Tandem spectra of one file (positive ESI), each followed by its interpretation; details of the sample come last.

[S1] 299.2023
strong (>30%): 299.2020 [precursor] 281.1892 [C20H25O+ loss of H2O] 129.0708 [C10H9+] 173.1319 [C13H17+] 183.1135 131.0837 [C10H11+] 145.1023 [C11H13+]
medium (5-30%): 237.1591 169.1007 [C13H13+] 283.2045 255.1795 157.1033 217.1206 [C14H17O2+ loss of C6H10] 141.0700 [C11H9+] 211.1138 [C15H15O+ loss of C5H12O] 263.1858 159.1135 239.1464 241.1596 [C17H21O+ loss of C3H6O] 105.0692 [C8H9+] 171.1127 167.1079 [C10H15O2+] 239.1781 [C18H23+ loss of C2H4O2] 185.1378 223.1475 [C17H19+ loss of C3H8O2] 134.0362 142.0762 201.1646 [C15H21+ loss of C5H6O2] 193.1219 [C12H17O2+] 128.0589 241.1979 199.1078 139.0807 143.0844 [C11H11+] 199.1490 [C15H19+] 155.0854 [C12H11+]
Ion formula C20H27O2+; adduct and structure open. Confidence 0.91. Elutes at 5.8 min.

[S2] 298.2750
strong (>30%): 257.2466 [C16H33O2+ loss of C2H3N]
medium (5-30%): 258.2493 239.2362 [C16H31O+ loss of C2H5NO] 275.2598
weak (<5%): 103.0743 [C5H11O2+] 221.2247 240.2410 109.1008
Ion formula C18H36NO2+; adduct and structure open. Confidence 0.95. Elutes at 8.8 min.

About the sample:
Sample origin: Cyanobacteria
Acquired on: maXis
Preparation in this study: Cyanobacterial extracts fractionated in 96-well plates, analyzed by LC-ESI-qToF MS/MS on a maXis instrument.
Method: LC-ESI-qToF MS/MS, maXis
Title: Cyanobacteria
